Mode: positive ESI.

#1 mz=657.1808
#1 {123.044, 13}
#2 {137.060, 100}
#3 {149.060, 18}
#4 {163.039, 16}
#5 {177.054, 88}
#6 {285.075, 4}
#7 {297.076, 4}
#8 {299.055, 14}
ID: Fragment formulas: 177.054 C10H9O3+, 163.039 C9H7O3+, 149.060 C9H9O2+, 137.060 C8H9O2+. Ion formula C32H33O15+; adduct and structure open. Observed at 194 s.

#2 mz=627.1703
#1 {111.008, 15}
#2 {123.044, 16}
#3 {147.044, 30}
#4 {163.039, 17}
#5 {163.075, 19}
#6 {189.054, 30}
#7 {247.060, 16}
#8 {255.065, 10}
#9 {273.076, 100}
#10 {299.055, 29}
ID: Tentative composition C31H31O14+. Observed at 195 s.

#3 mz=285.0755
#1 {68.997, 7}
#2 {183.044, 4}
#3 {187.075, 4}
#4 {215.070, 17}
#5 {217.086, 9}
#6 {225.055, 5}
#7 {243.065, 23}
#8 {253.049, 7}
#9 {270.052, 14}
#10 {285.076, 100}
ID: Peaks explained: 253.049 C15H9O4+, 243.065 C14H11O4+, 225.055 C14H9O3+, 215.070 C13H11O3+, 187.075 C12H11O2+, 68.997 C3HO2+. Likely formula C16H12O5 ([M+H]+, ion C16H13O5+). Observed at 195 s.

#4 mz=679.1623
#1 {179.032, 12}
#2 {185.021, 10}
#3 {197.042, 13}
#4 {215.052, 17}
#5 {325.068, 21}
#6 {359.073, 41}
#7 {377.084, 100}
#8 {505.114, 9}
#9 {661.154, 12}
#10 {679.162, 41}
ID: Tentative composition C32H32NaO15+. Observed at 196 s.

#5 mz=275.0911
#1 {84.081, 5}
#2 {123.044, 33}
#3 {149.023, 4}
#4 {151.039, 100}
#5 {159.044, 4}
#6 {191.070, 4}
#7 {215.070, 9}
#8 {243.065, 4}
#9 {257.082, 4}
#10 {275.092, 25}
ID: Likely formula C15H14O5 ([M+H]+, ion C15H15O5+). Observed at 197 s.

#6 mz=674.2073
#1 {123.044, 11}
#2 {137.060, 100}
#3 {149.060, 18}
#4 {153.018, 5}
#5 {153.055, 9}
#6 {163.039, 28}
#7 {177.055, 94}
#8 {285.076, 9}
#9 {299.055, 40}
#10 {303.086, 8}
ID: Assigned ions: 299.055 C16H11O6+, 177.055 C10H9O3+, 137.060 C8H9O2+. Likely formula C32H32O15 ([M+NH4]+, ion C32H36NO15+). Observed at 198 s.

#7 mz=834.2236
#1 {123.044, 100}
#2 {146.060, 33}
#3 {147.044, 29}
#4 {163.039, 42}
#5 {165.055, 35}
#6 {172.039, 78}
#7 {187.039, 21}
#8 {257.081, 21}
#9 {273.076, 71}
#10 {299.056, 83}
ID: Not annotated. Observed at 198 s.

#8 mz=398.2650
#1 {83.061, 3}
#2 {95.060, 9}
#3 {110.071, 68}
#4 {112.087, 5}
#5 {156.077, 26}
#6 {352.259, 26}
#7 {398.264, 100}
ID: Assigned ions: 352.259 C19H34N3O3+, 156.077 C6H10N3O2+, 112.087 C5H10N3+, 110.071 C5H8N3+, 95.060 C5H7N2+. Likely formula C20H35N3O5 ([M+H]+, ion C20H36N3O5+). Class: Carboxylic acids and derivatives. Observed at 204 s.

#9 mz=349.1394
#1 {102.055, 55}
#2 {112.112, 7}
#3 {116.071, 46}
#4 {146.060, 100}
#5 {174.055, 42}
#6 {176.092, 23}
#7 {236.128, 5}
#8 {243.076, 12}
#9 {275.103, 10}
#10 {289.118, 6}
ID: Likely formula C17H20N2O6 ([M+H]+, ion C17H21N2O6+). Class: Carboxylic acids and derivatives. Observed at 214 s.
Possible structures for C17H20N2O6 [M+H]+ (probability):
- CCOC(=O)C(CC(=O)OC)NC(=O)CC1C(=O)Nc2ccccc21 (in silico) (0.15)
- CCOC(=O)CC(NC(=O)CC1C(=O)Nc2ccccc21)C(=O)OC (in silico) (0.07)
- not listed (0.78)

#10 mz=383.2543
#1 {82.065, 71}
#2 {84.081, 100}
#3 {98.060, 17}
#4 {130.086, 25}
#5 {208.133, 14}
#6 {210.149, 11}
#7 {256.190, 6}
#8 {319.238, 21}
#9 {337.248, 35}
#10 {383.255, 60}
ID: Best formula C20H34N2O5 as [M+H]+; not identified further. Observed at 222 s.

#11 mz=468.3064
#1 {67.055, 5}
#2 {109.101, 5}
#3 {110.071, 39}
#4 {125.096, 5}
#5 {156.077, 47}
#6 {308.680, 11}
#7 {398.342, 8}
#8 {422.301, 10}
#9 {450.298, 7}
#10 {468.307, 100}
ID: Fragment formulas: 422.301 C23H40N3O4+, 156.077 C6H10N3O2+, 110.071 C5H8N3+. Likely formula C24H41N3O6 ([M+H]+, ion C24H42N3O6+). Observed at 228 s.
Possible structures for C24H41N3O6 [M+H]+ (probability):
- CCCCCCCCC1OOC(CCCCCCCC(=O)NC(Cc2cnc[nH]2)C(=O)O)O1 (in silico) (0.14)
- not listed (0.86)

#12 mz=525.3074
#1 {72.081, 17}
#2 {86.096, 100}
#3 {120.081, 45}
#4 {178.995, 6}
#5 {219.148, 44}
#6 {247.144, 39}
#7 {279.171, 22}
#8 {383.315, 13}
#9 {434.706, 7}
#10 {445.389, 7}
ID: Fragment formulas: 279.171 C15H23N2O3+, 247.144 C14H19N2O2+, 120.081 C8H10N+, 86.096 C5H12N+, 72.081 C4H10N+. Likely formula C29H40N4O5 ([M+H]+, ion C29H41N4O5+). Observed at 233 s.
Possible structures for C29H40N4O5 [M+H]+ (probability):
- CC(C)CC(NC(=O)C(NC(=O)C(N)Cc1ccccc1)C(C)C)C(=O)NC(Cc1ccccc1)C(=O)O (in silico) (0.18)
- CCC(C)C(NC(=O)C(NC(=O)C(N)Cc1ccccc1)C(C)C)C(=O)NC(Cc1ccccc1)C(=O)O (in silico) (0.05)
- not listed (0.77)

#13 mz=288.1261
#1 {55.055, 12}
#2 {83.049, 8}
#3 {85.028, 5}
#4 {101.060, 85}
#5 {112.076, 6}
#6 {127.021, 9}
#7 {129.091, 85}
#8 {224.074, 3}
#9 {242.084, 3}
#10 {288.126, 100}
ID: Formula C13H21NO4S ([M+H]+), rings plus double bonds: 4. No structure assigned. Observed at 235 s.

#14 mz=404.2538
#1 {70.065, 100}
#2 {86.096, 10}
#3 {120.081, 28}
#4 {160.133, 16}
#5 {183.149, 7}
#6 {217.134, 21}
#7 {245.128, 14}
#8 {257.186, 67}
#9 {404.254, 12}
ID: Likely formula C22H33N3O4 ([M+H]+, ion C22H34N3O4+). Class: Polypeptides. Observed at 236 s.

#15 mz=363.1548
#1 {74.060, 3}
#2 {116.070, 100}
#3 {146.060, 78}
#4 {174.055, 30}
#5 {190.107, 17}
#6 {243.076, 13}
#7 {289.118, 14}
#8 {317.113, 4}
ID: Likely formula C18H22N2O6 ([M+H]+, ion C18H23N2O6+). Class: Carboxylic acids and derivatives. Observed at 238 s.
Possible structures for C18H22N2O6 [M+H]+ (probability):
- CCOC(=O)CC(NC(=O)CC1C(=O)Nc2ccccc21)C(=O)OCC (in silico) (0.19)
- not listed (0.81)

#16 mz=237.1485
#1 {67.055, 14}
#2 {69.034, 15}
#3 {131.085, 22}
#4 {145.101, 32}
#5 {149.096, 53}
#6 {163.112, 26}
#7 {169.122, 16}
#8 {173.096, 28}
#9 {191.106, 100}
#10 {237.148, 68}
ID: Main product ions: 191.106 C12H15O2+, 173.096 C12H13O+, 163.112 C11H15O+, 149.096 C10H13O+, 145.101 C11H13+, 131.085 C10H11+. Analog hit: Dihydroartemisinin | CC1CCC2C(C)C(O)OC3OC4(C)CCC1C32OO4 | [M+H-2H2O]+ | delta -12.0000 | -C. Ion formula C14H21O3+. The link is tentative. Observed at 243 s.

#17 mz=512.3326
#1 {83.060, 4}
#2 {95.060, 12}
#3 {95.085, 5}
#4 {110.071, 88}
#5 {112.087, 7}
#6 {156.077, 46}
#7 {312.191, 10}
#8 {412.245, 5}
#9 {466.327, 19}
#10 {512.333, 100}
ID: Fragment formulas: 466.327 C25H44N3O5+, 156.077 C6H10N3O2+, 110.071 C5H8N3+. Likely formula C26H45N3O7 ([M+H]+, ion C26H46N3O7+). Observed at 245 s.

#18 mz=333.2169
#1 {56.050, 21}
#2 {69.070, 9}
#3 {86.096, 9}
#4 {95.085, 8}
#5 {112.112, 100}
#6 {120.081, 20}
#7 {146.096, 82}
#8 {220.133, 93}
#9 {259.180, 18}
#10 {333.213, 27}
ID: Main product ions: 220.133 C13H18NO2+, 112.112 C7H14N+. Likely formula C19H28N2O3 ([M+H]+, ion C19H29N2O3+). Class: Carboxylic acids and derivatives. Observed at 254 s.
Possible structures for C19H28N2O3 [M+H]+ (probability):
- CCOC(=O)C(Cc1ccccc1)N1C(=O)C(CC(C)C)NC1C (in silico) (0.12)
- not listed (0.88)

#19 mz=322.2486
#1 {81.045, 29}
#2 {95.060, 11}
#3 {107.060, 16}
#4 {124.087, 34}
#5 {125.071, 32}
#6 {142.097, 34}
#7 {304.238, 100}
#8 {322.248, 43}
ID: Main product ions: 304.238 C18H30N3O+, 142.097 C6H12N3O+, 125.071 C6H9N2O+, 124.087 C6H10N3+. Ion formula C18H32N3O2+; adduct and structure open. Observed at 269 s.

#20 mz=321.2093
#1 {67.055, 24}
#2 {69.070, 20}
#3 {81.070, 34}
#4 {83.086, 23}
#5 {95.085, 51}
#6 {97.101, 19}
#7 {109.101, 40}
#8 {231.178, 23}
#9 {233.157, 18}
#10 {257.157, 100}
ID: Formula only (level 4): C16H32O4S, [M+H]+. Observed at 281 s.

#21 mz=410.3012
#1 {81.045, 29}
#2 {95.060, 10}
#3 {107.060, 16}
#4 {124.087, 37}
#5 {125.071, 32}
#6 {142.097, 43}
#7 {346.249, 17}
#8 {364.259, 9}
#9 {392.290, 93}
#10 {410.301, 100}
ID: Assigned ions: 392.290 C22H38N3O3+, 142.097 C6H12N3O+, 124.087 C6H10N3+. Likely formula C22H39N3O4 ([M+H]+, ion C22H40N3O4+). Observed at 283 s.

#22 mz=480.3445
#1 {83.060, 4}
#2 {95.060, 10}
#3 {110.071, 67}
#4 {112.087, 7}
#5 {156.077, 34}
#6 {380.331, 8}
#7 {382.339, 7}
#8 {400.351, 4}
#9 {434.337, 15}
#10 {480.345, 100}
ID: Fragment formulas: 434.337 C25H44N3O3+, 156.077 C6H10N3O2+, 112.087 C5H10N3+, 110.071 C5H8N3+, 95.060 C5H7N2+, 83.060 C4H7N2+. Likely formula C26H45N3O5 ([M+H]+, ion C26H46N3O5+). Class: Carboxylic acids and derivatives. Observed at 286 s.
Possible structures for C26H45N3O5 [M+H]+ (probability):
- O=C(O)CCCCCCCCCCCCCCCCCCC(=O)NC(Cc1cnc[nH]1)C(=O)O (in silico) (0.23)
- not listed (0.77)

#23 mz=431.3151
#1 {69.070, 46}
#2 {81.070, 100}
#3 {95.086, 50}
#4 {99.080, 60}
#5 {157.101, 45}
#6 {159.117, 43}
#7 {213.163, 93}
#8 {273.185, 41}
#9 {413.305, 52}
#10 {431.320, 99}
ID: Not annotated. Observed at 294 s.

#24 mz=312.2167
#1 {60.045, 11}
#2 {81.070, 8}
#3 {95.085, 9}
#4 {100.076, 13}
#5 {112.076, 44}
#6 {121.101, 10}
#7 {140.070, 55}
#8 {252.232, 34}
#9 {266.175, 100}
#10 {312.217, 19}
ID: Assigned ions: 266.175 C15H24NO3+, 140.070 C7H10NO2+, 112.076 C6H10NO+, 100.076 C5H10NO+, 95.085 C7H11+, 60.045 C2H6NO+. Ion formula C17H30NO4+; adduct and structure open. Observed at 295 s.

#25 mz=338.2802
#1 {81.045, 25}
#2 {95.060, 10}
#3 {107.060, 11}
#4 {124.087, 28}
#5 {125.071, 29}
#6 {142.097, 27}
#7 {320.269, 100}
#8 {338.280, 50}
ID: Likely formula C19H35N3O2 ([M+H]+, ion C19H36N3O2+). Observed at 303 s.
Possible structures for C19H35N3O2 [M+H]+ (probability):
- CCCCCCCCCCCCC(=O)NC(CO)Cc1cnc[nH]1 (in silico) (0.20)
- not listed (0.80)

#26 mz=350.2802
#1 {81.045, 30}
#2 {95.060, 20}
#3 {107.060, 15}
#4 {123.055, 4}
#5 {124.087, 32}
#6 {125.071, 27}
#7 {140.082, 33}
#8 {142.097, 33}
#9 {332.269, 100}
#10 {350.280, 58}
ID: Likely formula C20H35N3O2 ([M+H]+, ion C20H36N3O2+). Observed at 309 s.

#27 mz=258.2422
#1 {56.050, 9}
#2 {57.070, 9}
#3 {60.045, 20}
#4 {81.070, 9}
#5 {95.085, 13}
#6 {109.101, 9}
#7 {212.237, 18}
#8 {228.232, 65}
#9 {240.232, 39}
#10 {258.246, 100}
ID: No confident match or formula. Observed at 315 s.

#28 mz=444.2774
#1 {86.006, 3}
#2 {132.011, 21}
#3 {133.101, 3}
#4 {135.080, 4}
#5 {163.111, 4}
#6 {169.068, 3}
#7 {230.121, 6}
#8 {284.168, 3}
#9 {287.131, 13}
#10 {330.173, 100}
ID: Formula only (level 4): ion C23H42NO5S+; adduct uncertain. Observed at 317 s.

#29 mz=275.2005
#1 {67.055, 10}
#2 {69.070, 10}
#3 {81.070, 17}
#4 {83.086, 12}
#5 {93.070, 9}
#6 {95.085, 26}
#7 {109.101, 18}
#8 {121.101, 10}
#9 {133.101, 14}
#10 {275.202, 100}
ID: No confident match or formula. Observed at 317 s.

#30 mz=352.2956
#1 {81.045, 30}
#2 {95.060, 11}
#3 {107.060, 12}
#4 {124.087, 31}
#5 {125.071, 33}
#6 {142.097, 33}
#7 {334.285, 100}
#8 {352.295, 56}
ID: Peaks explained: 334.285 C20H36N3O+, 142.097 C6H12N3O+. Likely formula C20H37N3O2 ([M+H]+, ion C20H38N3O2+). Class: Fatty Acyls. Observed at 322 s.
Possible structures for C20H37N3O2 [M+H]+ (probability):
- CCCCCCCCCCCCCC(=O)NC(CO)Cc1cnc[nH]1 (in silico) (0.21)
- not listed (0.79)

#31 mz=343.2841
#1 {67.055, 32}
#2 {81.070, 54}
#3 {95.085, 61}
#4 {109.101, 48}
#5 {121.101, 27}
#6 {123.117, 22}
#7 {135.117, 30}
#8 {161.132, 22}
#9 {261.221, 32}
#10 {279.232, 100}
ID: Peaks explained: 279.232 C18H31O2+, 109.101 C8H13+, 95.085 C7H11+, 81.070 C6H9+. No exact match. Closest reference: FA 18:2 ethyl ester ([M+H]+ 309.2788), shifted by +34.0055 (+H2O2). That gives C20H38O4 ([M+H]+). Treat the relationship as a lead only. Observed at 323 s.

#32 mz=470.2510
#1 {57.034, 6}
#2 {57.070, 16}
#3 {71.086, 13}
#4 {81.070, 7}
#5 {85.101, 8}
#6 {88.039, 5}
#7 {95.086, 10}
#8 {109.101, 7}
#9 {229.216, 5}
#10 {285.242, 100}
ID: Assigned ions: 285.242 C17H33O3+, 95.086 C7H11+, 85.101 C6H13+, 81.070 C6H9+, 71.086 C5H11+, 57.070 C4H9+. Ion formula C20H41NO9P+; adduct and structure open. Class: Glycerophospholipids. Observed at 324 s.

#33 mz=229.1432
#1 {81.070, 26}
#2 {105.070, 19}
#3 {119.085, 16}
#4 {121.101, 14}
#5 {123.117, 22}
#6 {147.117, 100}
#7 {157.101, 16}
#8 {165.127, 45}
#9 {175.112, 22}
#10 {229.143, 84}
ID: FA 12:2;O2, C12H20O4, [M+H]+ (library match). The places of the oxygens and of any double bond are not determined. Class: fatty acid. Observed at 327 s.

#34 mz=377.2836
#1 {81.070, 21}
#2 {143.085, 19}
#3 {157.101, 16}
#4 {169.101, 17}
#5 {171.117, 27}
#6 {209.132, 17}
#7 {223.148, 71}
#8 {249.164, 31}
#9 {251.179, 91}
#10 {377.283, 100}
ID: Ion formula C27H37O+; adduct and structure open. Class: Steroids and steroid derivatives. Observed at 330 s.

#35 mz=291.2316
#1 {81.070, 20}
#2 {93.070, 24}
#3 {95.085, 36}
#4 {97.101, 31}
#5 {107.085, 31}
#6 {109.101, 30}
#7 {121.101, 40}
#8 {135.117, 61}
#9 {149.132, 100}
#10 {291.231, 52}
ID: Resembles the [M+H-H2O]+ spectrum of FA 18:3;O (m/z 277.2162); the precursor differs by +CH2. Ion formula C19H31O2+. Suggests one more CH2 (methylated form or homolog). The formula is firmer than the structure. Observed at 341 s.

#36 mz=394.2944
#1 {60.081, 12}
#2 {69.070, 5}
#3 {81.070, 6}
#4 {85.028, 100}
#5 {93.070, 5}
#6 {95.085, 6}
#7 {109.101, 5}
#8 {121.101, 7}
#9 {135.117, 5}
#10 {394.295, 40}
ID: Fragments are those of a acylcarnitine. Mass fits CAR 16:3, C23H39NO4, as [M+H]+. Observed at 349 s.

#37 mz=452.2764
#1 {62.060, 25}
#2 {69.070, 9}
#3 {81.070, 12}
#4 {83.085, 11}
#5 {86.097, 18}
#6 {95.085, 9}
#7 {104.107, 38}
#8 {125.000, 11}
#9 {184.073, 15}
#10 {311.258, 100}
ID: Ion formula C21H43NO7P+; adduct and structure open. Class: Glycerophospholipids. Observed at 350 s.

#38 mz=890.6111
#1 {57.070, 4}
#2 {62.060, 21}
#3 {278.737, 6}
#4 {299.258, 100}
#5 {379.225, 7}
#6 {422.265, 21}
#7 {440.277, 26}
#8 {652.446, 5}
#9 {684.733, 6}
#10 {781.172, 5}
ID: Unassigned. Observed at 352 s.

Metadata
Source given for the study: environmental samples
Mass spectrometer: Q Exactive
Sample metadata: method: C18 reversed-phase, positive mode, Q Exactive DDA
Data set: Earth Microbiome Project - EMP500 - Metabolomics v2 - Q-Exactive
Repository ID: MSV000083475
